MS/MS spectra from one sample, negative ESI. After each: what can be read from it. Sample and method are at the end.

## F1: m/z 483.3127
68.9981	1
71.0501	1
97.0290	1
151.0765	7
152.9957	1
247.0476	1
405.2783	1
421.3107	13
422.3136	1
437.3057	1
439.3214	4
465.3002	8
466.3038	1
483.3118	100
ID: Ion formula C30H43O5-; adduct and structure open. Energy setting: 27.5.
Annotated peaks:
  483.3118 = precursor
  439.3214 = C29H43O3- (CO2 lost)
  437.3057 = C29H41O3- (CH2O2 lost)
  421.3107 = C29H41O2- (CH2O3 lost)
  151.0765 = C9H11O2-
  97.0290 = C5H5O2-
  71.0501 = C4H7O-
  68.9981 = C3HO2-

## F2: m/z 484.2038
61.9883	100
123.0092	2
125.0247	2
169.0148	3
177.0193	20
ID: Level 4: C19H34NO13-. Energy setting: 27.5.
Annotated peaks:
  177.0193 = C9H5O4-

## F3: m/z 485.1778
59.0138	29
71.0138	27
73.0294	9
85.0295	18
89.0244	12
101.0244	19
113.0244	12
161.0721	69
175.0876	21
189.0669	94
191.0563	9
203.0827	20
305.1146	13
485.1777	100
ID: C21H29N2O11-; most likely C21H30N2O11 as [M-H]-. No structure assigned. Energy setting: 27.5.
Annotated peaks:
  485.1777 = precursor
  305.1146 = C15H17N2O5- (C6H12O6 lost)
  203.0827 = C11H11N2O2-
  191.0563 = C7H11O6-
  189.0669 = C10H9N2O2-
  175.0876 = C10H11N2O-
  161.0721 = C9H9N2O-
  113.0244 = C5H5O3-
  101.0244 = C4H5O3-
  89.0244 = C3H5O3-
  85.0295 = C4H5O2-
  73.0294 = C3H5O2-
  71.0138 = C3H3O2-
  59.0138 = C2H3O2-

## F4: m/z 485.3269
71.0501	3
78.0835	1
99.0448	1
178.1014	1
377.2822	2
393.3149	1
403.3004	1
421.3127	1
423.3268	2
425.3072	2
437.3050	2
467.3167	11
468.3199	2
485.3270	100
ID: Ion formula C30H45O5-; adduct and structure open. Energy setting: 27.5.
Annotated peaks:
  485.3270 = precursor
  467.3167 = C30H43O4- (H2O lost)
  425.3072 = C28H41O3- (C2H4O2 lost)
  423.3268 = C29H43O2- (CH2O3 lost)
  421.3127 = C29H41O2- (CH2O2 + H2O lost)
  403.3004 = C29H39O- (CH6O4 lost)
  99.0448 = C5H7O2-
  71.0501 = C4H7O-

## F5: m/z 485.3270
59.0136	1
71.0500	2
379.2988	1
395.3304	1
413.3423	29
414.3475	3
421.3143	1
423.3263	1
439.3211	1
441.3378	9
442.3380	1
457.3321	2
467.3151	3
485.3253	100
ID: Ion formula C30H45O5-; adduct and structure open. Energy setting: 27.5.
Annotated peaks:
  485.3253 = precursor
  457.3321 = C29H45O4- (CO lost)
  441.3378 = C29H45O3- (CO2 lost)
  439.3211 = C29H43O3- (CH2O2 lost)
  423.3263 = C29H43O2- (CH2O3 lost)
  413.3423 = C28H45O2- (C2O3 lost)
  71.0500 = C4H7O-

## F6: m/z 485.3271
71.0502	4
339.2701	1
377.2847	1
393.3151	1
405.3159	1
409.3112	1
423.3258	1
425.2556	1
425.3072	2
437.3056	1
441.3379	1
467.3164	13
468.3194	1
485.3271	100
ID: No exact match. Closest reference: uncaric acid, CC1CCC2(C(=O)O)CCC3(C)C(=CCC4C5(C)CCC(O)C(C)(C)C5C(O)CC43C)C2C1(C)O ([M-H]- 487.3429), shifted by -2.0157 (-H2). That gives C30H46O5 ([M-H]-). The link is tentative. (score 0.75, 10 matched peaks). Energy setting: 27.5.
Annotated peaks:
  485.3271 = precursor
  467.3164 = C30H43O4- (H2O lost)
  441.3379 = C29H45O3- (CO2 lost)
  425.3072 = C28H41O3- (C2H4O2 lost)
  405.3159 = C29H41O- (CH4O4 lost)
  377.2847 = C27H37O- (C3H8O4 lost)
  71.0502 = C4H7O-

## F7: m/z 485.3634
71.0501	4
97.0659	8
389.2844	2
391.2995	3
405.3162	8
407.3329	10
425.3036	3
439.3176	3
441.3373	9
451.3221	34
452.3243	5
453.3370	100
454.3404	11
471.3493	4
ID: C31H49O4-; most likely C31H50O4 as [M-H]-. No structure assigned. Energy setting: 27.5.
Annotated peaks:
  471.3493 = C30H47O4- (CH2 lost)
  453.3370 = C30H45O3- (CH4O lost)
  451.3221 = C30H43O3- (CH6O lost)
  441.3373 = C29H45O3- (C2H4O lost)
  407.3329 = C29H43O- (C2H6O3 lost)
  405.3162 = C29H41O- (C2H8O3 lost)
  97.0659 = C6H9O-
  71.0501 = C4H7O-

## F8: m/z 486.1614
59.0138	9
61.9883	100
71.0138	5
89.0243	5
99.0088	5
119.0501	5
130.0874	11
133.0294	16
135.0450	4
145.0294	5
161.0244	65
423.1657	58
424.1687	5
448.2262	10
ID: The ion is best explained as C21H28NO12-. Energy setting: 27.5.
Annotated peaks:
  161.0244 = C9H5O3-
  145.0294 = C9H5O2-
  135.0450 = C8H7O2-
  133.0294 = C8H5O2-
  130.0874 = C6H12NO2-
  119.0501 = C8H7O-
  99.0088 = C4H3O3-
  89.0243 = C3H5O3-
  71.0138 = C3H3O2-
  59.0138 = C2H3O2-

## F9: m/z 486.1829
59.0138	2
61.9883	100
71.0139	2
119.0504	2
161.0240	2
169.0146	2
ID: Level 4: C18H32NO14-. Energy setting: 27.5.

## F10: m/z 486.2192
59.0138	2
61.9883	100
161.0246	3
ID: The ion is best explained as C19H36NO13-. Energy setting: 27.5.

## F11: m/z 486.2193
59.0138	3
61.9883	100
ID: Precursor ion composition C19H36NO13-; no structure assigned. Energy setting: 27.5.

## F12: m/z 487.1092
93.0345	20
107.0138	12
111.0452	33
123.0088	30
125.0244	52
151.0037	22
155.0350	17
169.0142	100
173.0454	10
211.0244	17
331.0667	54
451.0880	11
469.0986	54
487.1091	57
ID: C20H23O14-; most likely C20H24O14 as [M-H]-. No structure assigned. Energy setting: 27.5.
Annotated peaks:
  487.1091 = precursor
  469.0986 = C20H21O13- (H2O lost)
  451.0880 = C20H19O12- (2 H2O lost)
  331.0667 = C13H15O10- (C7H8O4 lost)
  211.0244 = C9H7O6-
  173.0454 = C7H9O5-
  169.0142 = C7H5O5-
  155.0350 = C7H7O4-
  125.0244 = C6H5O3-
  111.0452 = C6H7O2-
  93.0345 = C6H5O-

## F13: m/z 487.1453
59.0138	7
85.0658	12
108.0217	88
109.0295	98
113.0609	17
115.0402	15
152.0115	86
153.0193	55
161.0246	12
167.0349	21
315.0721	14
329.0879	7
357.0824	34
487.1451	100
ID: C21H27O13-; most likely C21H28O13 as [M-H]-. No structure assigned. Energy setting: 27.5.
Annotated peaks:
  487.1451 = precursor
  357.0824 = C15H17O10- (C6H10O3 lost)
  329.0879 = C14H17O9- (C7H10O4 lost)
  315.0721 = C13H15O9- (C8H12O4 lost)
  167.0349 = C8H7O4-
  161.0246 = C9H5O3-
  153.0193 = C7H5O4-
  152.0115 = C7H4O4-•
  115.0402 = C5H7O3-
  113.0609 = C6H9O2-
  109.0295 = C6H5O2-
  108.0217 = C6H4O2-•
  85.0658 = C5H9O-
  59.0138 = C2H3O2-

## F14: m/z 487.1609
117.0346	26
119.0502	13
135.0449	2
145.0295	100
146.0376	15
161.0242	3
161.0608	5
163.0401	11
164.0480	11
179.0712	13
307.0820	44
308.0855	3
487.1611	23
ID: C25H27O10-; most likely C25H28O10 as [M-H]-. No structure assigned. Energy setting: 27.5.
Annotated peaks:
  487.1611 = precursor
  307.0820 = C15H15O7- (C10H12O3 lost)
  179.0712 = C10H11O3-
  164.0480 = C9H8O3-•
  163.0401 = C9H7O3-
  161.0608 = C10H9O2-
  146.0376 = C9H6O2-•
  145.0295 = C9H5O2-
  119.0502 = C8H7O-
  117.0346 = C8H5O-

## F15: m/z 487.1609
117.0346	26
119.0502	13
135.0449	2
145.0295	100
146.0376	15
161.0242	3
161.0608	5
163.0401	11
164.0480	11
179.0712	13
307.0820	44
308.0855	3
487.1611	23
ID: C25H27O10-; most likely C25H28O10 as [M-H]-. No structure assigned. Energy setting: 27.5.
Annotated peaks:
  487.1611 = precursor
  307.0820 = C15H15O7- (C10H12O3 lost)
  179.0712 = C10H11O3-
  164.0480 = C9H8O3-•
  163.0401 = C9H7O3-
  161.0608 = C10H9O2-
  146.0376 = C9H6O2-•
  145.0295 = C9H5O2-
  119.0502 = C8H7O-
  117.0346 = C8H5O-

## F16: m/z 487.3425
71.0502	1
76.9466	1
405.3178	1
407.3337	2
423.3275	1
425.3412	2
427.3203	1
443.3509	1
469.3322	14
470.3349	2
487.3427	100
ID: Ion formula C30H47O5-; adduct and structure open. Energy setting: 27.5.
Annotated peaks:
  487.3427 = precursor
  469.3322 = C30H45O4- (H2O lost)
  423.3275 = C29H43O2- (CH2O2 + H2O lost)
  407.3337 = C29H43O- (CH4O4 lost)
  405.3178 = C29H41O- (CH6O4 lost)
  71.0502 = C4H7O-

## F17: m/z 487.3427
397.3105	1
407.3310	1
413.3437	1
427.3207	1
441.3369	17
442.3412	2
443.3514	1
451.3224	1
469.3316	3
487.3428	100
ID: Ion formula C30H47O5-; adduct and structure open. Energy setting: 27.5.
Annotated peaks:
  487.3428 = precursor
  469.3316 = C30H45O4- (H2O lost)
  451.3224 = C30H43O3- (2 H2O lost)
  441.3369 = C29H45O3- (CH2O2 lost)
  413.3437 = C28H45O2- (C2H2O3 lost)
  397.3105 = C27H41O2- (C3H6O3 lost)

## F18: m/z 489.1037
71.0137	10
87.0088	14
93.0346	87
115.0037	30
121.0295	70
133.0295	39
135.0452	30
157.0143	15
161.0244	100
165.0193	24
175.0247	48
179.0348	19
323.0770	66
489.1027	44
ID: Tentative composition C23H21O12-. Energy setting: 27.5.
Annotated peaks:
  489.1027 = precursor
  323.0770 = C15H15O8- (C8H6O4 lost)
  179.0348 = C9H7O4-
  175.0247 = C6H7O6-
  165.0193 = C8H5O4-
  161.0244 = C9H5O3-
  157.0143 = C6H5O5-
  135.0452 = C8H7O2-
  133.0295 = C8H5O2-
  121.0295 = C7H5O2-
  115.0037 = C4H3O4-
  93.0346 = C6H5O-
  87.0088 = C3H3O3-
  71.0137 = C3H3O2-

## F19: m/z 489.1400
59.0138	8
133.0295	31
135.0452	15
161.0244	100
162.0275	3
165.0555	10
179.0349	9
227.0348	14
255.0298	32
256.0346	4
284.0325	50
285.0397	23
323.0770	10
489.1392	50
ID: C24H25O11-; most likely C24H26O11 as [M-H]-. No structure assigned. Energy setting: 27.5.
Annotated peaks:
  489.1392 = precursor
  323.0770 = C15H15O8- (C9H10O3 lost)
  284.0325 = C15H8O6-•
  227.0348 = C13H7O4-
  179.0349 = C9H7O4-
  165.0555 = C9H9O3-
  161.0244 = C9H5O3-
  135.0452 = C8H7O2-
  133.0295 = C8H5O2-
  59.0138 = C2H3O2-

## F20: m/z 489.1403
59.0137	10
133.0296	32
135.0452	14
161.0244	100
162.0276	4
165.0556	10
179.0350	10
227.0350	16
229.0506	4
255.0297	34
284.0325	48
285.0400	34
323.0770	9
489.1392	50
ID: C24H25O11-; most likely C24H26O11 as [M-H]-. No structure assigned. Energy setting: 27.5.
Annotated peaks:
  489.1392 = precursor
  323.0770 = C15H15O8- (C9H10O3 lost)
  285.0400 = C15H9O6-
  284.0325 = C15H8O6-•
  227.0350 = C13H7O4-
  179.0350 = C9H7O4-
  165.0556 = C9H9O3-
  161.0244 = C9H5O3-
  135.0452 = C8H7O2-
  133.0296 = C8H5O2-
  59.0137 = C2H3O2-

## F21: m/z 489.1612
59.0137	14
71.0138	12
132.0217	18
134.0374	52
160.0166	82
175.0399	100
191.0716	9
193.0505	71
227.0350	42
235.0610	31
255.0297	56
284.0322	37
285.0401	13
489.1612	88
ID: C21H29O13-; most likely C21H30O13 as [M-H]-. No structure assigned. Energy setting: 27.5.
Annotated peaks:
  489.1612 = precursor
  235.0610 = C12H11O5-
  227.0350 = C13H7O4-
  193.0505 = C10H9O4-
  191.0716 = C11H11O3-
  175.0399 = C10H7O3-
  134.0374 = C8H6O2-•
  71.0138 = C3H3O2-
  59.0137 = C2H3O2-
Possible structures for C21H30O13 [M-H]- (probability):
  COc1cc(C=CC(=O)OCC2OC(OCC(O)C(O)C(O)CO)C(O)C(O)C2O)ccc1O (in silico) (11%)
  not listed (89%)

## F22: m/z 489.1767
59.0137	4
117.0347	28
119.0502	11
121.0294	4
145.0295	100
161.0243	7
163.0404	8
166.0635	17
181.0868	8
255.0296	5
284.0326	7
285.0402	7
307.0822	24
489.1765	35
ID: C25H29O10-; most likely C25H30O10 as [M-H]-. No structure assigned. Energy setting: 27.5.
Annotated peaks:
  489.1765 = precursor
  307.0822 = C15H15O7- (C10H14O3 lost)
  285.0402 = C15H9O6-
  181.0868 = C10H13O3-
  166.0635 = C9H10O3-•
  163.0404 = C9H7O3-
  161.0243 = C9H5O3-
  145.0295 = C9H5O2-
  119.0502 = C8H7O-
  117.0347 = C8H5O-
  59.0137 = C2H3O2-

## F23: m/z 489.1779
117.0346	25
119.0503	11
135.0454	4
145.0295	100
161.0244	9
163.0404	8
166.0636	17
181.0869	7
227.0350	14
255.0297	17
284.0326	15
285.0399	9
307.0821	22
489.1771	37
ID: C25H29O10-; most likely C25H30O10 as [M-H]-. No structure assigned. Energy setting: 27.5.
Annotated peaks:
  489.1771 = precursor
  307.0821 = C15H15O7- (C10H14O3 lost)
  284.0326 = C15H8O6-•
  227.0350 = C13H7O4-
  181.0869 = C10H13O3-
  166.0636 = C9H10O3-•
  163.0404 = C9H7O3-
  161.0244 = C9H5O3-
  145.0295 = C9H5O2-
  119.0503 = C8H7O-
  117.0346 = C8H5O-

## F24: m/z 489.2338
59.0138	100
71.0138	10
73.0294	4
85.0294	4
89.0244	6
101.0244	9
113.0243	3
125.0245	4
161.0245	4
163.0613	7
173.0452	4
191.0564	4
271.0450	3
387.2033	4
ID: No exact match. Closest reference: Geranyl 6-O-alpha-L-arabinofuranosyl-beta-D-glucopyranoside, CC(C)=CCCC(C)=CCOC1OC(COC2OC(CO)C(O)C2O)C(O)C(O)C1O ([M-H]- 447.2236), shifted by +42.0106 (+C2H2O). Ion C23H37O11-, neutral C23H38O11. The link is tentative. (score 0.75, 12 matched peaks). Energy setting: 27.5.
Annotated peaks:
  173.0452 = C7H9O5-
  125.0245 = C6H5O3-
  113.0243 = C5H5O3-
  101.0244 = C4H5O3-
  89.0244 = C3H5O3-
  85.0294 = C4H5O2-
  73.0294 = C3H5O2-
  71.0138 = C3H3O2-
  59.0138 = C2H3O2-

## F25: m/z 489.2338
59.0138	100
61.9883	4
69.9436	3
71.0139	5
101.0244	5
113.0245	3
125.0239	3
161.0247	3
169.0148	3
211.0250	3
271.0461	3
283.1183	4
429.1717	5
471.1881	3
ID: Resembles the [M-H]- spectrum of Geranyl 6-O-alpha-L-arabinofuranosyl-beta-D-glucopyranoside (CC(C)=CCCC(C)=CCOC1OC(COC2OC(CO)C(O)C2O)C(O)C(O)C1O, m/z 447.2236); the precursor differs by +C2H2O. So [M-H]- of C23H38O11. Treat the relationship as a lead only. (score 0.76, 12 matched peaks). Energy setting: 27.5.
Annotated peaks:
  125.0239 = C6H5O3-
  113.0245 = C5H5O3-
  101.0244 = C4H5O3-
  71.0139 = C3H3O2-
  59.0138 = C2H3O2-

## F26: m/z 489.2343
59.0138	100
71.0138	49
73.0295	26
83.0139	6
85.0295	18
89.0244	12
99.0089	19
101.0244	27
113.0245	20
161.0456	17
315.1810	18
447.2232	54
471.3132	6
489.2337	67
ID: Ion formula C23H37O11-; adduct and structure open. Energy setting: 27.5.
Annotated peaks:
  489.2337 = precursor
  447.2232 = C21H35O10- (C2H2O lost)
  315.1810 = C16H27O6- (C7H10O5 lost)
  161.0456 = C6H9O5-
  113.0245 = C5H5O3-
  101.0244 = C4H5O3-
  99.0089 = C4H3O3-
  89.0244 = C3H5O3-
  85.0295 = C4H5O2-
  83.0139 = C4H3O2-
  73.0295 = C3H5O2-
  71.0138 = C3H3O2-
  59.0138 = C2H3O2-

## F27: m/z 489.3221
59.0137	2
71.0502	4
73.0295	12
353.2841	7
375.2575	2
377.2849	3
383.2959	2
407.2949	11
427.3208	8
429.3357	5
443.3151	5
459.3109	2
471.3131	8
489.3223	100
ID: Ion formula C29H45O6-; adduct and structure open. Energy setting: 27.5.
Annotated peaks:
  489.3223 = precursor
  471.3131 = C29H43O5- (H2O lost)
  459.3109 = C28H43O5- (CH2O lost)
  407.2949 = C28H39O2- (CH6O4 lost)
  383.2959 = C26H39O2- (C3H6O4 lost)
  377.2849 = C27H37O- (C2H8O5 lost)
  73.0295 = C3H5O2-
  71.0502 = C4H7O-
  59.0137 = C2H3O2-

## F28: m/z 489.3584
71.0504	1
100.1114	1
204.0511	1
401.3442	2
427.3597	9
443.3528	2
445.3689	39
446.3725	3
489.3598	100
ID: Ion formula C30H49O5-; adduct and structure open. Energy setting: 27.5.
Annotated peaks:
  489.3598 = precursor
  445.3689 = C29H49O3- (CO2 lost)
  443.3528 = C29H47O3- (CH2O2 lost)
  427.3597 = C29H47O2- (CH2O3 lost)
  401.3442 = C27H45O2- (C3H4O3 lost)

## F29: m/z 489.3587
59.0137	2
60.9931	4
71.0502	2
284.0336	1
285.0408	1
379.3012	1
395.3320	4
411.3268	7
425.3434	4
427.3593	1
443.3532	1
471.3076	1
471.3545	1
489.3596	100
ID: Ion formula C30H49O5-; adduct and structure open. Energy setting: 27.5.
Annotated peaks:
  489.3596 = precursor
  443.3532 = C29H47O3- (CH2O2 lost)
  427.3593 = C29H47O2- (CH2O3 lost)
  425.3434 = C29H45O2- (CH2O2 + H2O lost)
  411.3268 = C28H43O2- (C2H6O3 lost)
  395.3320 = C28H43O- (C2H6O4 lost)
  379.3012 = C27H39O- (C3H10O4 lost)
  71.0502 = C4H7O-
  60.9931 = CHO3-
  59.0137 = C2H3O2-

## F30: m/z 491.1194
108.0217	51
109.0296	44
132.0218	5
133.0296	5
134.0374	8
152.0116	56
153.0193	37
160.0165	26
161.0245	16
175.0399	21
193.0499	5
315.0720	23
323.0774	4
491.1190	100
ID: Ion formula C23H23O12-; adduct and structure open. Energy setting: 27.5.
Annotated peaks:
  491.1190 = precursor
  323.0774 = C15H15O8- (C8H8O4 lost)
  315.0720 = C13H15O9- (C10H8O3 lost)
  175.0399 = C10H7O3-
  161.0245 = C9H5O3-
  153.0193 = C7H5O4-
  152.0116 = C7H4O4-•
  134.0374 = C8H6O2-•
  133.0296 = C8H5O2-
  109.0296 = C6H5O2-
  108.0217 = C6H4O2-•

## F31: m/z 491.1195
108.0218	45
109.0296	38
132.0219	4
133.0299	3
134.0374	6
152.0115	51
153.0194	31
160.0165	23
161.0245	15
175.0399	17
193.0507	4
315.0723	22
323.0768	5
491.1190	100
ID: Ion formula C23H23O12-; adduct and structure open. Likely class: Organooxygen compounds. Energy setting: 27.5.
Annotated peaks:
  491.1190 = precursor
  323.0768 = C15H15O8- (C8H8O4 lost)
  315.0723 = C13H15O9- (C10H8O3 lost)
  193.0507 = C10H9O4-
  175.0399 = C10H7O3-
  161.0245 = C9H5O3-
  153.0194 = C7H5O4-
  152.0115 = C7H4O4-•
  134.0374 = C8H6O2-•
  133.0299 = C8H5O2-
  109.0296 = C6H5O2-
  108.0218 = C6H4O2-•

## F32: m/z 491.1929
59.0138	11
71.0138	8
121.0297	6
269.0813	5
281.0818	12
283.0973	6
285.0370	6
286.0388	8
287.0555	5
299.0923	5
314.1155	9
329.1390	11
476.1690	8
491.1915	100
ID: C25H31O10-; most likely C25H32O10 as [M-H]-. No structure assigned. Energy setting: 27.5.
Annotated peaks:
  491.1915 = precursor
  476.1690 = C24H28O10-•
  329.1390 = C19H21O5- (C6H10O5 lost)
  314.1155 = C18H18O5-•
  299.0923 = C17H15O5- (C8H16O5 lost)
  283.0973 = C17H15O4-
  281.0818 = C17H13O4-
  121.0297 = C7H5O2-
  71.0138 = C3H3O2-
  59.0138 = C2H3O2-

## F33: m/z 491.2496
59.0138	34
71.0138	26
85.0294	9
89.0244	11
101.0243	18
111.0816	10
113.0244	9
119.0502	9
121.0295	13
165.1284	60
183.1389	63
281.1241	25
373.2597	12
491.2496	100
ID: Ion formula C23H39O11-; adduct and structure open. Energy setting: 27.5.
Annotated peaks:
  491.2496 = precursor
  373.2597 = C20H37O6- (C3H2O5 lost)
  281.1241 = C11H21O8-
  183.1389 = C11H19O2-
  165.1284 = C11H17O-
  121.0295 = C7H5O2-
  119.0502 = C8H7O-
  113.0244 = C5H5O3-
  111.0816 = C7H11O-
  101.0243 = C4H5O3-
  89.0244 = C3H5O3-
  85.0294 = C4H5O2-
  71.0138 = C3H3O2-
  59.0138 = C2H3O2-

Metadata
Study organism: Rosa multiflora
Mass spectrometer: Q Exactive
Study: Reference metabolome of Rosa multiflora, several tissues, redundant spectra removed
